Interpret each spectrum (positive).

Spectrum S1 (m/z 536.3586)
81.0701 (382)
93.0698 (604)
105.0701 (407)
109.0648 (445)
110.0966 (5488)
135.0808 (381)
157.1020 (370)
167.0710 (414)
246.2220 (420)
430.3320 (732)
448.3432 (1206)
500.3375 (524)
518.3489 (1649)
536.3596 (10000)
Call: The ion is C30H50NO7+. RT 444 s.

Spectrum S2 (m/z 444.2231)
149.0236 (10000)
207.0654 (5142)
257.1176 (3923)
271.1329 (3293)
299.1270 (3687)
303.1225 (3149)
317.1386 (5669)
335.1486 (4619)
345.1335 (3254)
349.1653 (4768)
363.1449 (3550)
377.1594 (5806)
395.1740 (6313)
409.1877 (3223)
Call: Likely formula C21H30O9 ([M+NH4]+, ion C21H34NO9+). RT 473 s.

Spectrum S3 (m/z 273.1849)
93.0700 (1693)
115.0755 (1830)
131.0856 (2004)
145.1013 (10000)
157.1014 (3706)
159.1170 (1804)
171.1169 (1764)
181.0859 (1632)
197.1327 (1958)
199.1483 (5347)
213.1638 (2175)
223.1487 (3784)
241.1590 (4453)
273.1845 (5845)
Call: The ion is C18H25O2+. RT 452 s.

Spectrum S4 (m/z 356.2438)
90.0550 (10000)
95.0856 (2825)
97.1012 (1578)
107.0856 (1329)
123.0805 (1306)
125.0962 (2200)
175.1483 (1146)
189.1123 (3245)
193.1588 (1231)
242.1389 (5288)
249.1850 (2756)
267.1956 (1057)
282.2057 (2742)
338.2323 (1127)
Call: Likely formula C19H33NO5 ([M+H]+, ion C19H34NO5+). Likely class: Carboxylic acids and derivatives. RT 560 s.

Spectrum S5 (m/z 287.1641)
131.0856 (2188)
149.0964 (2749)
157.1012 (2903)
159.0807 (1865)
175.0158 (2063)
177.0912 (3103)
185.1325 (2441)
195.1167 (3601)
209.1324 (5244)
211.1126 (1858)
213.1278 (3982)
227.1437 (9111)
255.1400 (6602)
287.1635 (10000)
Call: The ion is C18H23O3+. RT 453 s.

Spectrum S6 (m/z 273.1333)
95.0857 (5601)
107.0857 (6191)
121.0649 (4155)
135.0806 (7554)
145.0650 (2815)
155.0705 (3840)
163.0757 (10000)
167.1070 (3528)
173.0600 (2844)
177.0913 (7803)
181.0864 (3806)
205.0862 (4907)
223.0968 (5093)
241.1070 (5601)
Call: Likely formula C13H20O6 ([M+H]+, ion C13H21O6+). RT 428 s.

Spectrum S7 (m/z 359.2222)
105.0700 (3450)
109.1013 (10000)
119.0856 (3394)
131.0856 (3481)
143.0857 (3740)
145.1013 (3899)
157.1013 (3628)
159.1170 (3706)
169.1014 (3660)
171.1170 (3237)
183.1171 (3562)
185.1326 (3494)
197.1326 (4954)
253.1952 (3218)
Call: The ion is C22H31O4+. RT 556 s.

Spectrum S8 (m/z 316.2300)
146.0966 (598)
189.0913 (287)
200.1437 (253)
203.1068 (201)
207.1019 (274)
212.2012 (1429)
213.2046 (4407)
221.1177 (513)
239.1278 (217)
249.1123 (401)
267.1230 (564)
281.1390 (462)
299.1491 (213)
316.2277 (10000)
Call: No annotation. RT 427 s.

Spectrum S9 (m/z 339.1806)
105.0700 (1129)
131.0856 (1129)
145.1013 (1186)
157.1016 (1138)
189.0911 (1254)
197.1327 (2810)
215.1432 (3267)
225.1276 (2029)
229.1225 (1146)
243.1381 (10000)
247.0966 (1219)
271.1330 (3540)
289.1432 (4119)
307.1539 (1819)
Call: The ion is C18H27O6+. RT 507 s.

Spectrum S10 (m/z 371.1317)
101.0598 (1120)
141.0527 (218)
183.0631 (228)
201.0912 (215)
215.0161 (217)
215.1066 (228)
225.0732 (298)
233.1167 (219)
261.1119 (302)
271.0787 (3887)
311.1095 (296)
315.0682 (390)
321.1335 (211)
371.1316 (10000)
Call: Likely formula C15H24O9 ([M+Na]+, ion C15H24NaO9+). RT 415 s.

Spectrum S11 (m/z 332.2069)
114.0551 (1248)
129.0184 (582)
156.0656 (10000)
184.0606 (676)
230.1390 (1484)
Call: Likely formula C16H29NO6 ([M+H]+, ion C16H30NO6+). RT 540 s.

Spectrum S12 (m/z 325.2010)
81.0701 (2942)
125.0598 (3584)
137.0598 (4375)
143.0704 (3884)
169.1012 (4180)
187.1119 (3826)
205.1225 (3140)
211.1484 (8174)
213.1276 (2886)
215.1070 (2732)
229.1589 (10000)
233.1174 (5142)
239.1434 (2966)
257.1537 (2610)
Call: Likely formula C18H28O5 ([M+H]+, ion C18H29O5+). RT 465 s.

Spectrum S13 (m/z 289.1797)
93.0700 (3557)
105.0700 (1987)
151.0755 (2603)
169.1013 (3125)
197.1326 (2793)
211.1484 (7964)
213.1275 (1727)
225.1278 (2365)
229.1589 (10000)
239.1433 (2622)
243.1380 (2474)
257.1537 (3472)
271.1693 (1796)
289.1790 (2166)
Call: The ion is C18H25O3+. RT 465 s.

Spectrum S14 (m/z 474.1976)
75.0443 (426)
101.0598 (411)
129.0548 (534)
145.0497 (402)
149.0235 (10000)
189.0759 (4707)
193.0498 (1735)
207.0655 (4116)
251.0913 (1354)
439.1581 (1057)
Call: Likely formula C21H28O11 ([M+NH4]+, ion C21H32NO11+). RT 438 s.

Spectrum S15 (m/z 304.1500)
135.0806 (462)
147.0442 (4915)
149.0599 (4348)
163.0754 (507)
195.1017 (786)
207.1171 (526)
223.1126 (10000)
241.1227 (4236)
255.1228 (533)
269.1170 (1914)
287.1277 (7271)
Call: Unknown. RT 495 s.

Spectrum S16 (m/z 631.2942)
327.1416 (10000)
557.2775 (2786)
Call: Likely formula C14H24O7 ([2M+Na]+, ion C28H48NaO14+). This ion alone may not settle the call. RT 514 s.

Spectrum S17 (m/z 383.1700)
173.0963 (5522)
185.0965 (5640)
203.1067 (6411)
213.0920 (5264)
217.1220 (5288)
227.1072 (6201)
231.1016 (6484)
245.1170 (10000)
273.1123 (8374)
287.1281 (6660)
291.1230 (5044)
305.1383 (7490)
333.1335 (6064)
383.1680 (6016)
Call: Unassigned. RT 421 s.

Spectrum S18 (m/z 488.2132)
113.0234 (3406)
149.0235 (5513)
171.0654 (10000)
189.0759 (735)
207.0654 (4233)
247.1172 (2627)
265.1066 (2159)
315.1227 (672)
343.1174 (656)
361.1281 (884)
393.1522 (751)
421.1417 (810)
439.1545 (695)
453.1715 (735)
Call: Likely formula C22H30O11 ([M+NH4]+, ion C22H34NO11+). RT 433 s.

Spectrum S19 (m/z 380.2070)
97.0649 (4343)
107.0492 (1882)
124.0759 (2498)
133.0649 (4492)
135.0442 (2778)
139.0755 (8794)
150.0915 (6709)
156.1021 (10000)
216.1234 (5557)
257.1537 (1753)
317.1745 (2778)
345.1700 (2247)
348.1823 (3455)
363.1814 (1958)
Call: The ion is C20H30NO6+. RT 494 s.

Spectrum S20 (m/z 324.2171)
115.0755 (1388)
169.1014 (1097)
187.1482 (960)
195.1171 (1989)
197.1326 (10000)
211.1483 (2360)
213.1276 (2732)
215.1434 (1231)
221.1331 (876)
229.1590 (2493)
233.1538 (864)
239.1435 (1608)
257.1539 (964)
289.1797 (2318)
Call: The ion is C18H30NO4+. RT 539 s.

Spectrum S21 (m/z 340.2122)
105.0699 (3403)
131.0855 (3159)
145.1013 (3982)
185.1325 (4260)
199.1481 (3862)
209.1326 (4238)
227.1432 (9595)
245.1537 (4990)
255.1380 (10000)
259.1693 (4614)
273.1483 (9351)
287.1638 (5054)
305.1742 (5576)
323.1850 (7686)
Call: Likely formula C18H26O5 ([M+NH4]+, ion C18H30NO5+). RT 466 s.

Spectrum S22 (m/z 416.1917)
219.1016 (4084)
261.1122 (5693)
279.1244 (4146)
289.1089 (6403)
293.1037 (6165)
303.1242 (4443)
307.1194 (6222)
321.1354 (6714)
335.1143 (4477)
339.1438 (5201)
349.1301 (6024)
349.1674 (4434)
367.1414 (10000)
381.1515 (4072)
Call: Not annotated. RT 418 s.

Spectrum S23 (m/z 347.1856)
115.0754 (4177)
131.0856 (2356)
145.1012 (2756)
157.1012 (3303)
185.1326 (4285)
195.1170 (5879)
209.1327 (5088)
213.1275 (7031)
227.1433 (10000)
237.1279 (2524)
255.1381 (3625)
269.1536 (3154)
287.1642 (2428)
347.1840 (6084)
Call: The ion is C20H27O5+. RT 476 s.

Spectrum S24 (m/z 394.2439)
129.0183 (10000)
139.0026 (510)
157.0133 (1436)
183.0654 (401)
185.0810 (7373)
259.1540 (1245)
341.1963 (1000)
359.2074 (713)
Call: Likely formula C18H32O8 ([M+NH4]+, ion C18H36NO8+). RT 562 s.

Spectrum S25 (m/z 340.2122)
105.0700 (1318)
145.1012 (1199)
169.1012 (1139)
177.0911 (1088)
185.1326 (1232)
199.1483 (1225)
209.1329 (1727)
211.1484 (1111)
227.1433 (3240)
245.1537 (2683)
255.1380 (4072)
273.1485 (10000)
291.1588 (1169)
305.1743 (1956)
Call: The ion is C18H30NO5+. RT 505 s.

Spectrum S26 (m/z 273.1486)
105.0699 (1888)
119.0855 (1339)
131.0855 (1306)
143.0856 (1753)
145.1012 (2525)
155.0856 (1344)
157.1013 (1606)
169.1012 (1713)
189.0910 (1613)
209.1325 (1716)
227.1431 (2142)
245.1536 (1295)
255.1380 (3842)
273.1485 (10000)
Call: The ion is C17H21O3+. RT 484 s.

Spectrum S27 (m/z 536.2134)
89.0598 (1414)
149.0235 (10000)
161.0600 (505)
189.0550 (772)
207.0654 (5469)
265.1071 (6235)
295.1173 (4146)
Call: Likely formula C26H30O11 ([M+NH4]+, ion C26H34NO11+). RT 472 s.

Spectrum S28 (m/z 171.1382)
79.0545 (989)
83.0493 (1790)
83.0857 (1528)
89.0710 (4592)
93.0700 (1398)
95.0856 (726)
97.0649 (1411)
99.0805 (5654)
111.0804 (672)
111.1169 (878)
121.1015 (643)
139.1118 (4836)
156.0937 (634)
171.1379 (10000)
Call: Likely formula C10H18O2 ([M+H]+, ion C10H19O2+). RT 547 s.

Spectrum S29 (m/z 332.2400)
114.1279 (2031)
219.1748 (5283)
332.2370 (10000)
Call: No confident match or formula. RT 570 s.

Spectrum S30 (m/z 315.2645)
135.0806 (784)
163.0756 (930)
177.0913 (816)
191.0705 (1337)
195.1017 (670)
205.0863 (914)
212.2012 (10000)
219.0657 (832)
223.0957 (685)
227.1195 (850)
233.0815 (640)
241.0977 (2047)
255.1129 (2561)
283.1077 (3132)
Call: The ion is C17H35N2O3+. RT 428 s.
Structure candidates for C17H34N2O3 [M+H]+, most likely first: 0.30 2-[3-(decanoylamino)propyl-dimethylazaniumyl]acetate, CCCCCCCCCC(=O)NCCC[N+](C)(C)CC(=O)[O-]; 0.70 other

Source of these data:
Source given for the study: environmental samples
Acquired on: Q Exactive
Study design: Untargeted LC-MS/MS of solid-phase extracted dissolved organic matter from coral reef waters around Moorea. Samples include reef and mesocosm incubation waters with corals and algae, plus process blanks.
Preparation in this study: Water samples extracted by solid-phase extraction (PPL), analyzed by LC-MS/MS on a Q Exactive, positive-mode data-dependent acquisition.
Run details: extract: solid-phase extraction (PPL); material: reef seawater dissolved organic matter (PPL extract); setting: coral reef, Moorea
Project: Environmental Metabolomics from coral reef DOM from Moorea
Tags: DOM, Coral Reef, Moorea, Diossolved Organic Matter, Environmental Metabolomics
